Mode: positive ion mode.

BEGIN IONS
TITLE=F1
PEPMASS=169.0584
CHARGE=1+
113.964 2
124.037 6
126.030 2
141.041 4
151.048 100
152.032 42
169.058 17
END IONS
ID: Best structure, with high confidence: Glutamine, NC(=O)CCC(N)C(=O)O (C5H10N2O3, [M+Na]+). Class: Carboxylic acids and derivatives. Confidence 0.94. Retention 0.3 min.
Assigned peaks: 169.058 precursor | 152.032 C5H7NNaO3+ | 151.048 C5H8N2NaO2+ | 124.037 C4H7NNaO2+
Candidates for C5H10N2O3 [M+Na]+, with the chance of each: Glutamine, NC(=O)CCC(N)C(=O)O, p=0.94 | other, p=0.06

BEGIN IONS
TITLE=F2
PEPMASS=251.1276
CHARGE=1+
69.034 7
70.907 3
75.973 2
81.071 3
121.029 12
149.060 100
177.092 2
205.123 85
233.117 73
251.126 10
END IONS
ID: C14H19O4+; most likely C14H18O4 as [M+H]+. No structure assigned. Confidence 1.00. Retention 4.6 min.
Assigned peaks: 233.117 C14H17O3+ | 205.123 C13H17O2+ | 149.060 C9H9O2+ | 121.029 C7H5O2+ | 69.034 C4H5O+
Candidates for C14H18O4 [M+H]+, with the chance of each: 5-(4-ethoxyphenyl)-3-methyl-5-oxopentanoic acid, CCOc1ccc(C(=O)CC(C)CC(=O)O)cc1, p=0.22 | 6-(4-ethoxyphenyl)-6-oxohexanoic acid, CCOc1ccc(C(=O)CCCCC(=O)O)cc1, p=0.17 | other, p=0.61

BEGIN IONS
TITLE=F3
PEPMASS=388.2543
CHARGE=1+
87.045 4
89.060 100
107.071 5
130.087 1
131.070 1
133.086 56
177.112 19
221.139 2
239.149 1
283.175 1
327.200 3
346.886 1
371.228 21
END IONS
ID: Best structure, with high confidence: Octaethylene glycol, OCCOCCOCCOCCOCCOCCOCCOCCO (C16H34O9, [M+NH4]+). Confidence 0.91. Retention 2.5 min.
Assigned peaks: 371.228 C16H35O9+ | 177.112 C8H17O4+ (*CCOCCOCCOCCO) | 133.086 C6H13O3+ (*CCOCCOCCO) | 107.071 C4H11O3+ (*OCCOCCO) | 89.060 C4H9O2+ (*CCOCCO) | 87.045 C4H7O2+
Candidates for C16H34O9 [M+NH4]+, with the chance of each: Octaethylene glycol, OCCOCCOCCOCCOCCOCCOCCOCCO, p=0.91 | other, p=0.09

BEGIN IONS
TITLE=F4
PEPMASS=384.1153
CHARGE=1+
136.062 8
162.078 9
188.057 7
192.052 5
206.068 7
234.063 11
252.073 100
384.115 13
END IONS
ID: S-N6-succinyladenosine, C14H17N5O8, [M+H]+, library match (level 2). SMILES O=C(O)CC(Nc1ncnc2c1ncn2C1OC(CO)C(O)C1O)C(=O)O. Retention 0.6 min.

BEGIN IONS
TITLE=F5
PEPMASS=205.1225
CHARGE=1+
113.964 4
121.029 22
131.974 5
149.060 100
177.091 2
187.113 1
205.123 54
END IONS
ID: Ion formula C13H17O2+; adduct and structure open. May be an in-source fragment. Confidence 0.99. Retention 4.6 min.
Assigned peaks: 205.123 precursor | 149.060 C9H9O2+ | 121.029 C7H5O2+

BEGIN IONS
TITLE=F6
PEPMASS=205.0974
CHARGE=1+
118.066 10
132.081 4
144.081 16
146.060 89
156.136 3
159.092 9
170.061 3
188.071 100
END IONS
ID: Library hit: Tryptophan; C11H12N2O2; [M+H]+; NC(Cc1c[nH]c2ccccc12)C(=O)O. The isomer O=C(O)CNCc1c[nH]c2ccccc12 fits about as well. Retention 0.9 min.
Assigned peaks: 188.071 C11H10NO2+ | 170.061 C11H8NO+ | 159.092 C10H11N2+ | 146.060 C9H8NO+ | 144.081 C10H10N+ | 132.081 C9H10N+ | 118.066 C8H8N+

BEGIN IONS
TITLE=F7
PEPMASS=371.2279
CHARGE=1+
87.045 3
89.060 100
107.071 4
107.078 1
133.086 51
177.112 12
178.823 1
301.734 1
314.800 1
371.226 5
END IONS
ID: Ion formula C16H35O9+; adduct and structure open. Class: Organooxygen compounds. Confidence 0.99. Retention 2.5 min.
Assigned peaks: 371.226 precursor | 177.112 C8H17O4+ | 133.086 C6H13O3+ | 107.071 C4H11O3+ | 89.060 C4H9O2+

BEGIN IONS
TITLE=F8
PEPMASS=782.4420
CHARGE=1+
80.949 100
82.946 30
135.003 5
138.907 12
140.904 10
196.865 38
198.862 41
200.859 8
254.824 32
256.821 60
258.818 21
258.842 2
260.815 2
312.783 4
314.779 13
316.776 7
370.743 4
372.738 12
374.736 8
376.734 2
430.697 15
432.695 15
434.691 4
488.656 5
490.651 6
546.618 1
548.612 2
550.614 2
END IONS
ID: No annotation. Retention 0.3 min.

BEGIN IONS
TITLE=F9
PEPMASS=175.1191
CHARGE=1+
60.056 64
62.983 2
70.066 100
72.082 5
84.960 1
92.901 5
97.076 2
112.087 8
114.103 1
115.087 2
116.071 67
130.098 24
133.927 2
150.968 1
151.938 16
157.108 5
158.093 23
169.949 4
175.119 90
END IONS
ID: Arginine, C6H14N4O2, [M+H]+, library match (level 2). SMILES C(CNC(=N)N)CC(N)C(=O)O A positional isomer or stereoisomer could give the same spectrum. Retention 0.4 min.
Assigned peaks: 175.119 precursor | 158.093 C6H12N3O2+ | 157.108 C6H13N4O+ | 130.098 C5H12N3O+ | 116.071 C5H10NO2+ (*CCCC(N)C(=O)O) | 115.087 C5H11N2O+ | 114.103 C5H12N3+ | 112.087 C5H10N3+ | 72.082 C4H10N+ | 70.066 C4H8N+

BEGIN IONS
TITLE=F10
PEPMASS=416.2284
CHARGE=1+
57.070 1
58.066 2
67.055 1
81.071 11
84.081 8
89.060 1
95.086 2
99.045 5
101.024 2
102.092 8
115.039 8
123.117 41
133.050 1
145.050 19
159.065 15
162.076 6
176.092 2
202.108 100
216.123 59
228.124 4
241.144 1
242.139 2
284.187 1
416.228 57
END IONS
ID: C20H34NO8+; most likely C20H33NO8 as [M+H]+. No structure assigned. Confidence 0.95. Retention 2.7 min.
Assigned peaks: 416.228 precursor | 228.124 C11H18NO4+ | 216.123 C10H18NO4+ | 202.108 C9H16NO4+ | 162.076 C6H12NO4+ | 159.065 C7H11O4+ | 145.050 C6H9O4+ | 123.117 C9H15+ | 115.039 C5H7O3+ | 102.092 C5H12NO+ | 99.045 C5H7O2+ | 84.081 C5H10N+ | 81.071 C6H9+

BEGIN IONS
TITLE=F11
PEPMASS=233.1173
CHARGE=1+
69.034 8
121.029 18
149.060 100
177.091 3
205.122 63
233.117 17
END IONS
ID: Ion formula C14H17O3+; adduct and structure open. Class: Organooxygen compounds. Confidence 1.00. Retention 4.6 min.
Assigned peaks: 233.117 precursor | 205.122 C13H17O2+ | 149.060 C9H9O2+ | 121.029 C7H5O2+ | 69.034 C4H5O+

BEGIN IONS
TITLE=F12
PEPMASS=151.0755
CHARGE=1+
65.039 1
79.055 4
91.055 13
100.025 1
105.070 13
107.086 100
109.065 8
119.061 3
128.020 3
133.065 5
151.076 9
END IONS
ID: C9H11O2+; most likely C9H10O2 as [M+H]+. No structure assigned. Class: Benzene and substituted derivatives. Confidence 0.99. Retention 4.2 min.
Assigned peaks: 151.076 precursor | 133.065 C9H9O+ | 109.065 C7H9O+ | 107.086 C8H11+ | 105.070 C8H9+ | 91.055 C7H7+ | 79.055 C6H7+
Candidates for C9H10O2 [M+H]+, with the chance of each: 3,4-Dimethylbenzoic acid, Cc1ccc(C(=O)O)cc1C, p=0.23 | Hydrocinnamic acid, O=C(O)CCc1ccccc1, p=0.09 | 3,5-dimethylbenzoic acid, Cc1cc(C)cc(C(=O)O)c1, p=0.08 | 2,3-dimethylbenzoic acid, Cc1cccc(C(=O)O)c1C, p=0.07 | 2,4-dimethylbenzoic acid, Cc1ccc(C(=O)O)c(C)c1, p=0.05 | other, p=0.48

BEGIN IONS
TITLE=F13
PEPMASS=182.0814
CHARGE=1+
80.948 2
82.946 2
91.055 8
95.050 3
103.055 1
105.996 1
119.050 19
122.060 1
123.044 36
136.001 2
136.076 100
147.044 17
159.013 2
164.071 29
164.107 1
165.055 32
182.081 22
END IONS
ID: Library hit: Tyrosine; C9H11NO3; [M+H]+; NC(Cc1ccc(O)cc1)C(=O)O. Retention 0.4 min.
Assigned peaks: 182.081 precursor | 165.055 C9H9O3+ | 147.044 C9H7O2+ | 136.076 C8H10NO+ | 123.044 C7H7O2+ | 119.050 C8H7O+ | 95.050 C6H7O+ | 91.055 C7H7+

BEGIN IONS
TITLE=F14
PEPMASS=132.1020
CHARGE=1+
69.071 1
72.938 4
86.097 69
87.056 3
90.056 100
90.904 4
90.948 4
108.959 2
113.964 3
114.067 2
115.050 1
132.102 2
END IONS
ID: C6H14NO2+; most likely C6H13NO2 as [M+H]+. No structure assigned. Confidence 0.96. Retention 0.4 min.
Assigned peaks: 132.102 precursor | 90.056 C3H8NO2+ | 86.097 C5H12N+
Candidates for C6H13NO2 [M+H]+, with the chance of each: 2-(propan-2-ylamino)propanoic acid, CC(C)NC(C)C(=O)O, p=0.05 | Leucine, CC(C)CC(N)C(=O)O, p=0.05 | other, p=0.90

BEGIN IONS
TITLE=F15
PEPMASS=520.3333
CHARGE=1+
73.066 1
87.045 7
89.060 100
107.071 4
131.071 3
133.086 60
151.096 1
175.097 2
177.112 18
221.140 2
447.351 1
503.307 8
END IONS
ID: [M+NH4]+ of undecaethylene glycol (C22H46O12); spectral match. C(COCCOCCOCCO)OCCOCCOCCOCCOCCOCCOCCO. Retention 2.9 min.
Assigned peaks: 503.307 C22H47O12+ | 221.140 C10H21O5+ (*CCOCCOCCOCCOCCO) | 177.112 C8H17O4+ (*CCOCCOCCOCCO) | 175.097 C8H15O4+ | 133.086 C6H13O3+ (*CCOCCOCCO) | 131.071 C6H11O3+ | 89.060 C4H9O2+ (*CCOCCO) | 87.045 C4H7O2+ | 73.066 C4H9O+

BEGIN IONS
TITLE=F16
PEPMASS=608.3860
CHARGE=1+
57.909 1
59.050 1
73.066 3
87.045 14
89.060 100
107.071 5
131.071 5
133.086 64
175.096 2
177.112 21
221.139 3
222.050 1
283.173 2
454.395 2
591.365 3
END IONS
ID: Tentative: HO-PEG13-OH (C26H54O14, [M+NH4]+), OCCOCCOCCOCCOCCOCCOCCOCCOCCOCCOCCOCCOCCO, or a close isomer. Retention 3.1 min.
Assigned peaks: 221.139 C10H21O5+ | 177.112 C8H17O4+ | 133.086 C6H13O3+ | 89.060 C4H9O2+ | 87.045 C4H7O2+ | 73.066 C4H9O+

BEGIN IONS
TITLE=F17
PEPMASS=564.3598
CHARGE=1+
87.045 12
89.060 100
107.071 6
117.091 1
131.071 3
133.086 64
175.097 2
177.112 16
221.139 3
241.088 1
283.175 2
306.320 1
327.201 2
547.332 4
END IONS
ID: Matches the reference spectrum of dodecaethylene glycol. Formula C24H50O13, ion [M+NH4]+, structure OCCOCCOCCOCCOCCOCCOCCOCCOCCOCCOCCOCCO. No standard was run, so an isomer is possible. Retention 3.0 min.
Assigned peaks: 221.139 C10H21O5+ (*CCOCCOCCOCCOCCO) | 177.112 C8H17O4+ (*CCOCCOCCOCCO) | 175.097 C8H15O4+ | 133.086 C6H13O3+ (*CCOCCOCCO) | 131.071 C6H11O3+ | 117.091 C6H13O2+ | 89.060 C4H9O2+ (*CCOCCO) | 87.045 C4H7O2+

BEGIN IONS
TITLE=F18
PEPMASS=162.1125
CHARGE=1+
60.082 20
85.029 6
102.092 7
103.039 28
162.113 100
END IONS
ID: Ion formula C7H16NO3+; adduct and structure open. Confidence 1.00. Retention 0.3 min.
Assigned peaks: 162.113 precursor | 103.039 C4H7O3+ | 102.092 C5H12NO+ | 85.029 C4H5O2+ | 60.082 C3H10N+

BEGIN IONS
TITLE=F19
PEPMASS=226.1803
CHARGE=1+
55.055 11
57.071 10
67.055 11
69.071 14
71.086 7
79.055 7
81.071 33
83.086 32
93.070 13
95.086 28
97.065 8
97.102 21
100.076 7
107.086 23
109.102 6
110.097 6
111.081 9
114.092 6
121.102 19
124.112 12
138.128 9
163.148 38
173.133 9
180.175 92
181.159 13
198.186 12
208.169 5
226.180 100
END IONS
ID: Ion formula C13H24NO2+; adduct and structure open. Confidence 1.00. Retention 4.3 min.
Assigned peaks: 226.180 precursor | 198.186 C12H24NO+ | 181.159 C12H21O+ | 180.175 C12H22N+ | 173.133 C13H17+ | 163.148 C12H19+ | 138.128 C9H16N+ | 124.112 C8H14N+ | 121.102 C9H13+ | 114.092 C6H12NO+ | 111.081 C7H11O+ | 110.097 C7H12N+ | 109.102 C8H13+ | 107.086 C8H11+ | 100.076 C5H10NO+ | 97.102 C7H13+ | 97.065 C6H9O+ | 95.086 C7H11+ | 93.070 C7H9+ | 83.086 C6H11+ | 81.071 C6H9+ | 79.055 C6H7+ | 71.086 C5H11+ | 69.071 C5H9+ | 67.055 C5H7+ | 57.071 C4H9+ | 55.055 C4H7+
Candidates, with the chance of each: 13-amino-13-oxotridecanoic acid, NC(=O)CCCCCCCCCCCC(=O)O as [M+H-H2O]+ (in silico), p=0.09 | azacyclotetradecane-2,14-dione, O=C1CCCCCCCCCCCC(=O)N1 as [M+H]+, p=0.03 | 12-(methylamino)-12-oxododecanoic acid, CNC(=O)CCCCCCCCCCC(=O)O as [M+H-H2O]+, p=0.03 | other, p=0.85

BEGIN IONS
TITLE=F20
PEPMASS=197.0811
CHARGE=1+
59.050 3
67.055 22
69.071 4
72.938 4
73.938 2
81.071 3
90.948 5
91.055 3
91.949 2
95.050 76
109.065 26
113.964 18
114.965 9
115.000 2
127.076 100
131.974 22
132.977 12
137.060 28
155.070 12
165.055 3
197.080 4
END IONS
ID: Ion formula C10H13O4+; adduct and structure open. Confidence 1.00. Retention 2.6 min.
Assigned peaks: 197.080 precursor | 155.070 C8H11O3+ | 137.060 C8H9O2+ | 127.076 C7H11O2+ | 109.065 C7H9O+ | 95.050 C6H7O+ | 67.055 C5H7+

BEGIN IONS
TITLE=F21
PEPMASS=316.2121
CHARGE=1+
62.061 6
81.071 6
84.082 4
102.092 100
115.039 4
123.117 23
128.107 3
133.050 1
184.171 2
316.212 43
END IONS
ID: C16H30NO5+; most likely C16H29NO5 as [M+H]+. No structure assigned. Confidence 0.91. Retention 2.0 min.
Assigned peaks: 316.212 precursor | 123.117 C9H15+ | 115.039 C5H7O3+ | 102.092 C5H12NO+ | 81.071 C6H9+ | 62.061 C2H8NO+
Candidates for C16H29NO5 [M+H]+, with the chance of each: COC(=O)CCC(=O)OCCN1C(C)(C)CC(O)CC1(C)C, p=0.11 | CC1(C)CC(OC(=O)CCCC(=O)O)CC(C)(C)N1CCO (in silico), p=0.03 | COC(=O)CCC(=O)OC1CC(C)(C)N(CCO)C(C)(C)C1 (in silico), p=0.03 | other, p=0.83

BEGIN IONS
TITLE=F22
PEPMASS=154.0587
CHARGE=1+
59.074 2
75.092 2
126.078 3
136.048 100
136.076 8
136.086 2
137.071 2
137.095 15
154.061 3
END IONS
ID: C4H9N3NaO2+; most likely C4H9N3O2 as [M+Na]+. No structure assigned. Confidence 0.91. Retention 0.3 min.
Assigned peaks: 154.061 precursor | 136.048 C4H7N3NaO+
Candidates for C4H9N3O2 [M+Na]+, with the chance of each: Creatine, CN(CC(=O)O)C(=N)N, p=0.38 | 2-carbamimidamidopropanoic acid, CC(NC(=N)N)C(=O)O, p=0.07 | other, p=0.55

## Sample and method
Organism or sample type: Homo sapiens
Mass spectrometer: Q Exactive
This injection: clinical group: Alzheimer's disease or chronic illness; method: C18 reverse phase, positive mode, Q Exactive; extract: methanol-water (4:1); material: cerebrospinal fluid
Title: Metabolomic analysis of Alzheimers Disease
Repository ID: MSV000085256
